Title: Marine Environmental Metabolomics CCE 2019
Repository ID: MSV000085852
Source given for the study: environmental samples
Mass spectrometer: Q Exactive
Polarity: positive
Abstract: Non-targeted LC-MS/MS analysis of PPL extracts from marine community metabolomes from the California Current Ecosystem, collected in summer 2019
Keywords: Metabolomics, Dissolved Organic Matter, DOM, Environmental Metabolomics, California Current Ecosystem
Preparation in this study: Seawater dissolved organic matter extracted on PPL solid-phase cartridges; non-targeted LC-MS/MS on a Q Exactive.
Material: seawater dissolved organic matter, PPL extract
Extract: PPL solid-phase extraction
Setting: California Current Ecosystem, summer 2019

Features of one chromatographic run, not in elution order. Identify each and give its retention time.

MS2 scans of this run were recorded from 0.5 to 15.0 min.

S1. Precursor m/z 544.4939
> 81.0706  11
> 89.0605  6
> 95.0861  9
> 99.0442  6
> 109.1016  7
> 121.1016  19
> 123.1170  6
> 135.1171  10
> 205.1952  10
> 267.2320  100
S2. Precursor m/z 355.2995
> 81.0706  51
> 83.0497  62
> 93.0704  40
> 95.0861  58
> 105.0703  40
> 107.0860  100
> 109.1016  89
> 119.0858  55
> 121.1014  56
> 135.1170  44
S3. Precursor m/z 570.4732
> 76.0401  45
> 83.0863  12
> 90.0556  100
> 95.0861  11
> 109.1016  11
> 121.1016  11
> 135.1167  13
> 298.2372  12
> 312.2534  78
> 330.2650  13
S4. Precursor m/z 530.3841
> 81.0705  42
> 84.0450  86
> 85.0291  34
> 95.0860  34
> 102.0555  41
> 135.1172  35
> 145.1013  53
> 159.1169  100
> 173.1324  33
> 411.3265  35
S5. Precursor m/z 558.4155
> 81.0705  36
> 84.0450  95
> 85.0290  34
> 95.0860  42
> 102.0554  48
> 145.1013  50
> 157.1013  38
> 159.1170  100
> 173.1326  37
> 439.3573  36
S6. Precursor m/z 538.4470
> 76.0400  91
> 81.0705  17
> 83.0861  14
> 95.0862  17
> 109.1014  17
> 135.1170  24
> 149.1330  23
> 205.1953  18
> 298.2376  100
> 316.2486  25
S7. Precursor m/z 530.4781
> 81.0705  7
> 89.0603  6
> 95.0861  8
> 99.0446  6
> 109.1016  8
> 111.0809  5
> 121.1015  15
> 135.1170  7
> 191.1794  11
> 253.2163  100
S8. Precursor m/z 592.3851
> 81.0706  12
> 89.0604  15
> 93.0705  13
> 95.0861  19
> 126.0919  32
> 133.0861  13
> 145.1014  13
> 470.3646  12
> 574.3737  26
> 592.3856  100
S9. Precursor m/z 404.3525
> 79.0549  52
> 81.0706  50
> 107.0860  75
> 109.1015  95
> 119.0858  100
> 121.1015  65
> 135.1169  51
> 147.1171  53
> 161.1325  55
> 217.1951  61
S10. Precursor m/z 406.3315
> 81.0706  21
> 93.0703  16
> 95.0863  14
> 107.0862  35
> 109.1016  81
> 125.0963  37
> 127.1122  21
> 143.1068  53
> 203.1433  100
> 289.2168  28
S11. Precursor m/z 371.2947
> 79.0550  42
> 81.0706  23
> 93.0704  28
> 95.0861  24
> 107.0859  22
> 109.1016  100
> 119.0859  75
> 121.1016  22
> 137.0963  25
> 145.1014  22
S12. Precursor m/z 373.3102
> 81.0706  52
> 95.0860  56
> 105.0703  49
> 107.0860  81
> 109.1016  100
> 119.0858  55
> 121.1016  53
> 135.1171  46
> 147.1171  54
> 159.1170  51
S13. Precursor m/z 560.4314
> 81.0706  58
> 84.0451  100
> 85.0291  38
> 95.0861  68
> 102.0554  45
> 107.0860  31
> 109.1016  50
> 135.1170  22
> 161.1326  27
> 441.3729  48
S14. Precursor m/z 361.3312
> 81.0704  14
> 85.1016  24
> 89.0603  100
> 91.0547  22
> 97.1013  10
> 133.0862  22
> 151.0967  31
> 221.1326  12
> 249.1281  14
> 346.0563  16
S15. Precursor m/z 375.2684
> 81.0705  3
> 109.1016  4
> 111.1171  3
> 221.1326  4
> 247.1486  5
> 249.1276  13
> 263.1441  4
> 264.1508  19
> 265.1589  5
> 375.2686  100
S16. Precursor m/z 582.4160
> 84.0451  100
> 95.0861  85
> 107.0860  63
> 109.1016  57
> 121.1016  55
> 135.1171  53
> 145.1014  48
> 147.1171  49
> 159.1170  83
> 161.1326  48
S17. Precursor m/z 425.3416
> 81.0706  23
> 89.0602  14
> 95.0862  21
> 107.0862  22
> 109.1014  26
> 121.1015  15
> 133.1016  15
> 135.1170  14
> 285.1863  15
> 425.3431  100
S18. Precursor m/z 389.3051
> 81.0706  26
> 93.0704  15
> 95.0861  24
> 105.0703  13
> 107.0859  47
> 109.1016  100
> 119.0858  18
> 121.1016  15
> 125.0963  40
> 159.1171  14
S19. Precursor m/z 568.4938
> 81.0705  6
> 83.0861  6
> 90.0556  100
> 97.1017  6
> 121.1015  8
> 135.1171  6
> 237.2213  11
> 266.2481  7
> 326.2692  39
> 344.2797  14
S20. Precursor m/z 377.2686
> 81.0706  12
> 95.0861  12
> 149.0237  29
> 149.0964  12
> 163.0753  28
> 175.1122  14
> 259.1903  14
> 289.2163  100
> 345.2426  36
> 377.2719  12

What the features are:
S1 (544.4939): Tentative composition C32H66NO5+. RT = 776 s.
Fragment ions: 267.2320 = C17H31O2+; 205.1952 = C15H25+; 135.1171 = C10H15+; 123.1170 = C9H15+; 109.1016 = C8H13+; 99.0442 = C5H7O2+; 95.0861 = C7H11+; 81.0706 = C6H9+
S2 (355.2995): The ion is C25H39O+. RT = 711 s.
Fragment ions: 135.1170 = C10H15+; 119.0858 = C9H11+; 109.1016 = C8H13+; 107.0860 = C8H11+; 105.0703 = C8H9+; 95.0861 = C7H11+; 93.0704 = C7H9+; 83.0497 = C5H7O+; 81.0706 = C6H9+
S3 (570.4732): The ion is C33H64NO6+. RT = 782 s.
Fragment ions: 330.2650 = C18H36NO4+; 312.2534 = C18H34NO3+; 135.1167 = C10H15+; 109.1016 = C8H13+; 95.0861 = C7H11+; 90.0556 = C3H8NO2+; 83.0863 = C6H11+; 76.0401 = C2H6NO2+
S4 (530.3841): The ion is C32H52NO5+. RT = 667 s.
Fragment ions: 411.3265 = C28H43O2+; 173.1324 = C13H17+; 159.1169 = C12H15+; 135.1172 = C10H15+; 102.0555 = C4H8NO2+; 95.0860 = C7H11+; 85.0291 = C4H5O2+; 84.0450 = C4H6NO+; 81.0705 = C6H9+
S5 (558.4155): The ion is C34H56NO5+. RT = 686 s.
Fragment ions: 439.3573 = C30H47O2+; 173.1326 = C13H17+; 159.1170 = C12H15+; 157.1013 = C12H13+; 102.0554 = C4H8NO2+; 95.0860 = C7H11+; 85.0290 = C4H5O2+; 84.0450 = C4H6NO+; 81.0705 = C6H9+
S6 (538.4470): The ion is C32H60NO5+. Likely class: Carboxylic acids and derivatives. RT = 782 s.
Fragment ions: 316.2486 = C17H34NO4+; 298.2376 = C17H32NO3+; 205.1953 = C15H25+; 149.1330 = C11H17+; 135.1170 = C10H15+; 109.1014 = C8H13+; 95.0862 = C7H11+; 83.0861 = C6H11+; 81.0705 = C6H9+; 76.0400 = C2H6NO2+
S7 (530.4781): Likely formula C31H60O5 ([M+NH4]+, ion C31H64NO5+). RT = 723 s.
Fragment ions: 253.2163 = C16H29O2+; 191.1794 = C14H23+; 135.1170 = C10H15+; 111.0809 = C7H11O+; 109.1016 = C8H13+; 99.0446 = C5H7O2+; 95.0861 = C7H11+; 81.0705 = C6H9+
S8 (592.3851): Tentative composition C33H54NO8+. RT = 706 s.
Fragment ions: 592.3856 = C33H54NO8+ (precursor); 574.3737 = C33H52NO7+ (loss of H2O); 470.3646 = C30H48NO3+; 126.0919 = C7H12NO+; 95.0861 = C7H11+; 93.0705 = C7H9+; 81.0706 = C6H9+
S9 (404.3525): The ion is C26H46NO2+. RT = 709 s.
Fragment ions: 217.1951 = C16H25+; 161.1325 = C12H17+; 147.1171 = C11H15+; 135.1169 = C10H15+; 119.0858 = C9H11+; 109.1015 = C8H13+; 107.0860 = C8H11+; 81.0706 = C6H9+; 79.0549 = C6H7+
S10 (406.3315): Likely formula C25H40O3 ([M+NH4]+, ion C25H44NO3+). RT = 676 s.
Fragment ions: 289.2168 = C19H29O2+; 203.1433 = C14H19O+; 143.1068 = C8H15O2+; 127.1122 = C8H15O+; 125.0963 = C8H13O+; 109.1016 = C8H13+; 107.0862 = C8H11+; 95.0863 = C7H11+; 93.0703 = C7H9+; 81.0706 = C6H9+
S11 (371.2947): The ion is C25H39O2+. RT = 699 s.
Fragment ions: 137.0963 = C9H13O+; 119.0859 = C9H11+; 109.1016 = C8H13+; 107.0859 = C8H11+; 95.0861 = C7H11+; 93.0704 = C7H9+; 81.0706 = C6H9+; 79.0550 = C6H7+
S12 (373.3102): The ion is C25H41O2+. RT = 684 s.
Fragment ions: 159.1170 = C12H15+; 147.1171 = C11H15+; 135.1171 = C10H15+; 119.0858 = C9H11+; 109.1016 = C8H13+; 107.0860 = C8H11+; 105.0703 = C8H9+; 95.0860 = C7H11+; 81.0706 = C6H9+
S13 (560.4314): The ion is C34H58NO5+. RT = 704 s.
Fragment ions: 441.3729 = C30H49O2+; 161.1326 = C12H17+; 135.1170 = C10H15+; 109.1016 = C8H13+; 107.0860 = C8H11+; 102.0554 = C4H8NO2+; 95.0861 = C7H11+; 85.0291 = C4H5O2+; 84.0451 = C4H6NO+; 81.0706 = C6H9+
S14 (361.3312): Likely formula C21H44O4 ([M+H]+, ion C21H45O4+). RT = 695 s.
Fragment ions: 151.0967 = C6H15O4+; 97.1013 = C7H13+; 91.0547 = C7H7+; 85.1016 = C6H13+; 81.0704 = C6H9+
Candidates for C21H44O4 [M+H]+, with the chance of each: 0.47 2-[2-(2-pentadecoxyethoxy)ethoxy]ethanol, CCCCCCCCCCCCCCCOCCOCCOCCO; 0.53 something else
S15 (375.2684): Tentative composition C27H35O+. RT = 727 s.
Fragment ions: 375.2686 = C27H35O+ (precursor); 265.1589 = C19H21O+; 264.1508 = C19H20O+•; 263.1441 = C19H19O+; 249.1276 = C18H17O+; 247.1486 = C19H19+; 221.1326 = C17H17+; 111.1171 = C8H15+; 109.1016 = C8H13+; 81.0705 = C6H9+
S16 (582.4160): The ion is C36H56NO5+. RT = 690 s.
Fragment ions: 161.1326 = C12H17+; 159.1170 = C12H15+; 147.1171 = C11H15+; 135.1171 = C10H15+; 109.1016 = C8H13+; 107.0860 = C8H11+; 95.0861 = C7H11+; 84.0451 = C4H6NO+
S17 (425.3416): The ion is C29H45O2+. RT = 694 s.
Fragment ions: 425.3431 = C29H45O2+ (precursor); 285.1863 = C19H25O2+; 135.1170 = C10H15+; 109.1014 = C8H13+; 107.0862 = C8H11+; 95.0862 = C7H11+; 81.0706 = C6H9+
S18 (389.3051): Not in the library, but it fragments like FA 20:5 ethyl ester offset by +58.0419 = +C3H6O. Likely C25H40O3, observed as [M+H]+. Treat the relationship as a lead only. RT = 680 s.
Fragment ions: 159.1171 = C12H15+; 125.0963 = C8H13O+; 119.0858 = C9H11+; 109.1016 = C8H13+; 107.0859 = C8H11+; 105.0703 = C8H9+; 95.0861 = C7H11+; 93.0704 = C7H9+; 81.0706 = C6H9+
S19 (568.4938): The ion is C34H66NO5+. RT = 700 s.
Fragment ions: 344.2797 = C19H38NO4+; 326.2692 = C19H36NO3+; 266.2481 = C17H32NO+; 237.2213 = C16H29O+; 135.1171 = C10H15+; 97.1017 = C7H13+; 90.0556 = C3H8NO2+; 83.0861 = C6H11+; 81.0705 = C6H9+
S20 (377.2686): The ion is C23H37O4+. RT = 687 s.
Fragment ions: 377.2719 = C23H37O4+ (precursor); 345.2426 = C22H33O3+ (loss of CH4O); 289.2163 = C19H29O2+ (loss of C4H8O2); 259.1903 = C14H27O4+; 175.1122 = C12H15O+; 163.0753 = C10H11O2+; 149.0964 = C10H13O+; 149.0237 = C8H5O3+; 95.0861 = C7H11+; 81.0706 = C6H9+
